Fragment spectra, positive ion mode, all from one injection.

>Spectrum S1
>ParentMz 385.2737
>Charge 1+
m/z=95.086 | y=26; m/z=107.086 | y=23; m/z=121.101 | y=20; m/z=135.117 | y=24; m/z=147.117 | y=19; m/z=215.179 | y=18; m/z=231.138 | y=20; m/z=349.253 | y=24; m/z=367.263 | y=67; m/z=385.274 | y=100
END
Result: Composition C25H37O3+; not identified further. Observed at 295 s.
Peak assignments: 385.274 C25H37O3+ precursor; 367.263 C25H35O2+ loss of H2O; 349.253 C25H33O+ loss of 2 H2O; 231.138 C15H19O2+; 215.179 C16H23+; 147.117 C11H15+; 135.117 C10H15+; 107.086 C8H11+; 95.086 C7H11+

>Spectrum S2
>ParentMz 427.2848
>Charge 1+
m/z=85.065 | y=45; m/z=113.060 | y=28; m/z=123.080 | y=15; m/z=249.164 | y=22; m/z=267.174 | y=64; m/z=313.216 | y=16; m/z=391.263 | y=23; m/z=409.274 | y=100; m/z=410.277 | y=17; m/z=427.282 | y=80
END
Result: Composition C27H39O4+; not identified further. Observed at 294 s.
Peak assignments: 427.282 C27H39O4+ precursor; 409.274 C27H37O3+ loss of H2O; 391.263 C27H35O2+ loss of 2 H2O; 313.216 C21H29O2+; 267.174 C19H23O+; 249.164 C19H21+; 123.080 C8H11O+; 113.060 C6H9O2+; 85.065 C5H9O+

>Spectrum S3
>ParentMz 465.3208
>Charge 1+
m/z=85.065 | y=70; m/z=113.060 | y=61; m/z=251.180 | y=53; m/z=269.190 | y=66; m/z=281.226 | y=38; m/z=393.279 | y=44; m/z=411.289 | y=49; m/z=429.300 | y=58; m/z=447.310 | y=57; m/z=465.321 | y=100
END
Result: Composition C27H45O6+; not identified further. Observed at 296 s.
Peak assignments: 465.321 C27H45O6+ precursor; 447.310 C27H43O5+ loss of H2O; 429.300 C27H41O4+ loss of 2 H2O; 411.289 C27H39O3+ loss of 3 H2O; 393.279 C27H37O2+ loss of H8O4; 251.180 C19H23+; 113.060 C6H9O2+; 85.065 C5H9O+

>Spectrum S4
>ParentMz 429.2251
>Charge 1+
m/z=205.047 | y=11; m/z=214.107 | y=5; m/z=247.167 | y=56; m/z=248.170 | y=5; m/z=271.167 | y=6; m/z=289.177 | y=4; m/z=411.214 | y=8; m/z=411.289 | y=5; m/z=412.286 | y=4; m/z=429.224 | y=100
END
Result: Ion C23H34NaO6+, likely [M+Na]+ of C23H34O6; structure open. Observed at 298 s.
Peak assignments: 429.224 C23H34NaO6+ precursor; 411.214 C23H32NaO5+ loss of H2O; 289.177 C16H26NaO3+; 271.167 C16H24NaO2+; 247.167 C14H24NaO2+; 205.047 C9H10NaO4+

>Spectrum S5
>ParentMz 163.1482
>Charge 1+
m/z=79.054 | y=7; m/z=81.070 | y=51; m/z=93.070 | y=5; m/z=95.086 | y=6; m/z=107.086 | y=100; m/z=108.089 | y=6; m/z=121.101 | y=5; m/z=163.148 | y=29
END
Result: Composition C12H19+; not identified further. Observed at 301 s.
Peak assignments: 163.148 C12H19+ precursor; 107.086 C8H11+ loss of C4H8; 95.086 C7H11+ loss of C5H8; 93.070 C7H9+ loss of C5H10; 81.070 C6H9+ loss of C6H10; 79.054 C6H7+ loss of C6H12

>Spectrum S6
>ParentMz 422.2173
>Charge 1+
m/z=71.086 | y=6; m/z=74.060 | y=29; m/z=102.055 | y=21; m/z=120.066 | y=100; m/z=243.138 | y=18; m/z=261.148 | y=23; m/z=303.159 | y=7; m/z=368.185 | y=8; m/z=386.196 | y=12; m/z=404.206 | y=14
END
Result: Ion C22H32NO7+, likely [M+H]+ of C22H31NO7; structure open. Observed at 302 s.
Peak assignments: 404.206 C22H30NO6+ loss of H2O; 386.196 C22H28NO5+ loss of 2 H2O; 368.185 C22H26NO4+ loss of 3 H2O; 303.159 C18H23O4+; 261.148 C16H21O3+; 243.138 C16H19O2+; 120.066 C4H10NO3+; 102.055 C4H8NO2+; 74.060 C3H8NO+; 71.086 C5H11+

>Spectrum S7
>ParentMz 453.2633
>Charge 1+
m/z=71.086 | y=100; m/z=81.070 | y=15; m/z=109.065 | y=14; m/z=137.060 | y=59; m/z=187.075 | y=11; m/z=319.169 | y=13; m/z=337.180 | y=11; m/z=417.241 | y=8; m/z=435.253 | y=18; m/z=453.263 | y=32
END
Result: Composition C28H37O5+; not identified further. Observed at 304 s.
Peak assignments: 453.263 C28H37O5+ precursor; 435.253 C28H35O4+ loss of H2O; 417.241 C28H33O3+ loss of 2 H2O; 337.180 C22H25O3+; 319.169 C22H23O2+; 187.075 C12H11O2+; 137.060 C8H9O2+; 109.065 C7H9O+; 81.070 C6H9+; 71.086 C5H11+

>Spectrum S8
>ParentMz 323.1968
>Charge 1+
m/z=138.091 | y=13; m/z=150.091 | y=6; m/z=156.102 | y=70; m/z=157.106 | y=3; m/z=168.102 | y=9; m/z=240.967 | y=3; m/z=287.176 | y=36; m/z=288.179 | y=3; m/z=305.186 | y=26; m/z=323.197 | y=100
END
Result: Ion formula probably C17H27N2O4+. Observed at 297 s.
Peak assignments: 323.197 C17H27N2O4+ precursor; 305.186 C17H25N2O3+ loss of H2O; 287.176 C17H23N2O2+ loss of 2 H2O; 168.102 C9H14NO2+; 156.102 C8H14NO2+; 150.091 C9H12NO+; 138.091 C8H12NO+

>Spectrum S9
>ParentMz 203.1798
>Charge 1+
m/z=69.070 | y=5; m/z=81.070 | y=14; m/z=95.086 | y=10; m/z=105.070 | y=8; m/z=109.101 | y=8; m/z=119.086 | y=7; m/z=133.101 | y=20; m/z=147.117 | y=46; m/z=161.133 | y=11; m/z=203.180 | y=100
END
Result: Composition C15H23+; not identified further. Observed at 300 s.
Peak assignments: 203.180 C15H23+ precursor; 161.133 C12H17+ loss of C3H6; 147.117 C11H15+ loss of C4H8; 133.101 C10H13+ loss of C5H10; 119.086 C9H11+ loss of C6H12; 109.101 C8H13+ loss of C7H10; 105.070 C8H9+ loss of C7H14; 95.086 C7H11+; 81.070 C6H9+; 69.070 C5H9+

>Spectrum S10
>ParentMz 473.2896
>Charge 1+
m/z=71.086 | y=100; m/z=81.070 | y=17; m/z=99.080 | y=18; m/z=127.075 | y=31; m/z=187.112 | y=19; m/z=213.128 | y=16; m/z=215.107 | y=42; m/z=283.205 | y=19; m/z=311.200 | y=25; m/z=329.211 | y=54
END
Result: Composition C28H41O6+; not identified further. Observed at 301 s.
Peak assignments: 329.211 C21H29O3+; 311.200 C21H27O2+; 283.205 C20H27O+; 215.107 C14H15O2+; 213.128 C15H17O+; 187.112 C13H15O+; 127.075 C7H11O2+; 99.080 C6H11O+; 81.070 C6H9+; 71.086 C5H11+

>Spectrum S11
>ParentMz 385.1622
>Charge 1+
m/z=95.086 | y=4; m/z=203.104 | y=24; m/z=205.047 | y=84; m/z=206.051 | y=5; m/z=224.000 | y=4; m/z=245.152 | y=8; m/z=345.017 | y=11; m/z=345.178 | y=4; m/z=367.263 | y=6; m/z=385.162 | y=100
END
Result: Ion C20H26NaO6+, likely [M+Na]+ of C20H26O6; structure open. Observed at 297 s.
Peak assignments: 385.162 C20H26NaO6+ precursor; 245.152 C14H22NaO2+; 205.047 C9H10NaO4+; 203.104 C11H16NaO2+; 95.086 C7H11+

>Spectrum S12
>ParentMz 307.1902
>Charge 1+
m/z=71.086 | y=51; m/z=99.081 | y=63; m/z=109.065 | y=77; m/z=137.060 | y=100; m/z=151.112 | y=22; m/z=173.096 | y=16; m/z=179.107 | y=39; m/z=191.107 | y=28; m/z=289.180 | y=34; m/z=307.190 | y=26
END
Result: Composition C18H27O4+; not identified further. Observed at 295 s.
Peak assignments: 307.190 C18H27O4+ precursor; 289.180 C18H25O3+ loss of H2O; 191.107 C12H15O2+; 179.107 C11H15O2+; 173.096 C12H13O+; 151.112 C10H15O+; 137.060 C8H9O2+; 109.065 C7H9O+; 99.081 C6H11O+; 71.086 C5H11+

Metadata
Source: Alternaria
Acquired on: Q Exactive
Extract: ethyl acetate
Material: fungal culture extract
Time: 3 weeks
Method: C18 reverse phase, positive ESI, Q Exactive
Study: Chemical and Genetic Fungal Diversity
MassIVE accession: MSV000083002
